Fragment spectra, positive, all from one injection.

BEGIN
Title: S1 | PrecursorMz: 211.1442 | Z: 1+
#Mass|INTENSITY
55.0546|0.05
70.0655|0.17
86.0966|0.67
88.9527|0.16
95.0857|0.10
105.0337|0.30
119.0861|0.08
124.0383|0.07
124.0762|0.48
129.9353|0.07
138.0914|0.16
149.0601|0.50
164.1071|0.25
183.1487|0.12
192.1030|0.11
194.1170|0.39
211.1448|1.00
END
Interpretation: Ion formula C11H19N2O2+; adduct and structure open. Elutes at 2.6 min.
Annotated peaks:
- 211.1448 = C11H19N2O2+ (precursor)
- 194.1170 = C11H16NO2+ (loss of NH3)
- 183.1487 = C10H19N2O+ (loss of CO)
- 164.1071 = C10H14NO+ (loss of CH5NO)
- 138.0914 = C8H12NO+ (loss of C3H7NO)
- 124.0762 = C7H10NO+ (loss of C4H9NO)
- 119.0861 = C9H11+ (loss of C2H8N2O2)
- 105.0337 = C7H5O+
- 95.0857 = C7H11+
- 86.0966 = C5H12N+
- 70.0655 = C4H8N+
- 55.0546 = C4H7+

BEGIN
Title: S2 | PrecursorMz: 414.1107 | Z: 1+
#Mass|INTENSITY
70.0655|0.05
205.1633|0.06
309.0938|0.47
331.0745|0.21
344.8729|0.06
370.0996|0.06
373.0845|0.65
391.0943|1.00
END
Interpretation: Unknown. Elutes at 3.5 min.

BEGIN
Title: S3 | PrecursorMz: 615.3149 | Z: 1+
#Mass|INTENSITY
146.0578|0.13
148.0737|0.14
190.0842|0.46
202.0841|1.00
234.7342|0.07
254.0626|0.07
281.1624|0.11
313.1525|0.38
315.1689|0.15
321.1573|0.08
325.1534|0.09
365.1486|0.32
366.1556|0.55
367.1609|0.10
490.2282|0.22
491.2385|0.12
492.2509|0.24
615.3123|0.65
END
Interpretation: Likely formula C33H44N4O6 ([M+Na]+, ion C33H44N4NaO6+). Class: Tetrapyrroles and derivatives. Elutes at 3.9 min.
Ranked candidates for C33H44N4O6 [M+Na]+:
- Urobilinogen, CCC1=C(C)C(Cc2[nH]c(Cc3[nH]c(CC4NC(=O)C(C)=C4CC)c(C)c3CCC(=O)O)c(CCC(=O)O)c2C)NC1=O, p=0.60
- CCC1=C(C)C(Cc2[nH]c(Cc3[nH]c(CC4NC(=O)C(CC)=C4C)c(C)c3CCC(=O)O)c(CCC(=O)O)c2C)NC1=O, p=0.08
- other, p=0.32
Annotated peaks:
- 615.3123 = C33H44N4NaO6+ (precursor)
- 366.1556 = C19H23N2NaO4+•
- 325.1534 = C17H22N2NaO3+
- 315.1689 = C16H24N2NaO3+
- 313.1525 = C16H22N2NaO3+
- 281.1624 = C16H22N2NaO+
- 202.0841 = C10H13NNaO2+
- 190.0842 = C9H13NNaO2+
- 148.0737 = C7H11NNaO+
- 146.0578 = C7H9NNaO+

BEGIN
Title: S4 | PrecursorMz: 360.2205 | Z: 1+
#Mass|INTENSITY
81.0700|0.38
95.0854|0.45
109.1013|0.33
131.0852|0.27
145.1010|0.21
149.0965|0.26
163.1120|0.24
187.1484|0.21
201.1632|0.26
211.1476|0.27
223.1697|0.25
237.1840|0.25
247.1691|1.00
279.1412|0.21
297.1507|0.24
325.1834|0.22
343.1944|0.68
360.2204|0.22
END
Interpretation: Tentative composition C18H34NO4S+. Elutes at 4.3 min.
Annotated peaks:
- 360.2204 = C18H34NO4S+ (precursor)
- 343.1944 = C18H31O4S+ (loss of NH3)
- 325.1834 = C18H29O3S+ (loss of H2O + NH3)
- 297.1507 = C16H25O3S+ (loss of C2H9NO)
- 279.1412 = C16H23O2S+ (loss of C2H11NO2)
- 247.1691 = C16H23O2+
- 237.1840 = C15H25O2+
- 223.1697 = C14H23O2+
- 211.1476 = C16H19+
- 201.1632 = C15H21+
- 187.1484 = C14H19+
- 163.1120 = C11H15O+
- 149.0965 = C10H13O+
- 145.1010 = C11H13+
- 131.0852 = C10H11+
- 109.1013 = C8H13+
- 95.0854 = C7H11+
- 81.0700 = C6H9+

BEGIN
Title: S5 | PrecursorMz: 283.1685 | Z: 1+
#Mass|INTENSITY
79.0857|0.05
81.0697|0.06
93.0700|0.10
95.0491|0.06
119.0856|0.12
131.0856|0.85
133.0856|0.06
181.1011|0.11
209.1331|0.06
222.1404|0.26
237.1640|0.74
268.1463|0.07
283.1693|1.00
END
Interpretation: Ion formula C19H23O2+; adduct and structure open. Elutes at 4.4 min.
Annotated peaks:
- 283.1693 = C19H23O2+ (precursor)
- 237.1640 = C18H21+ (loss of CH2O2)
- 222.1404 = C17H18+•
- 209.1331 = C16H17+ (loss of C3H6O2)
- 181.1011 = C14H13+
- 131.0856 = C10H11+
- 119.0856 = C9H11+
- 95.0491 = C6H7O+
- 93.0700 = C7H9+
- 81.0697 = C6H9+

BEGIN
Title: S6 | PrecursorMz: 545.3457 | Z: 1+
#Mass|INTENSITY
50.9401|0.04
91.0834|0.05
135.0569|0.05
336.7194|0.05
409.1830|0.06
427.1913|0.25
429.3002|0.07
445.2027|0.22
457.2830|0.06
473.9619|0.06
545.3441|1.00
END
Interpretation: Not annotated. Elutes at 4.4 min.

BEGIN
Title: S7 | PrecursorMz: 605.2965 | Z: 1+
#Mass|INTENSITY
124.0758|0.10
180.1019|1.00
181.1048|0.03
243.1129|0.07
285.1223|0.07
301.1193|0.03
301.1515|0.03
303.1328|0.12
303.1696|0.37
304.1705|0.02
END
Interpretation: Ion formula C33H41N4O7+; adduct and structure open. Elutes at 4.5 min.
Annotated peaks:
- 303.1696 = C17H23N2O3+
- 303.1328 = C16H19N2O4+
- 285.1223 = C16H17N2O3+
- 243.1129 = C14H15N2O2+
- 180.1019 = C10H14NO2+
- 124.0758 = C7H10NO+

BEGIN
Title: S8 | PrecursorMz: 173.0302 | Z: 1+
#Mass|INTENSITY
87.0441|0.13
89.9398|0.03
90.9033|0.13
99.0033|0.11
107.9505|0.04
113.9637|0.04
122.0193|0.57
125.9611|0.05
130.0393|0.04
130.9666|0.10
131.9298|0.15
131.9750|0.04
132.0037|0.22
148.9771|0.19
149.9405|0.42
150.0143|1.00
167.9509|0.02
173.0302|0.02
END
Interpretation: No annotation. Elutes at 4.5 min.

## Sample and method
Organism or sample type: Mus musculus
Acquired on: Q Exactive
Preparation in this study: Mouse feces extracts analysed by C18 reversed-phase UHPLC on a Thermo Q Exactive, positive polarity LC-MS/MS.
Genotype: wild type
Medium: high-fat diet
Material: feces
Study: SEED - Fpr1
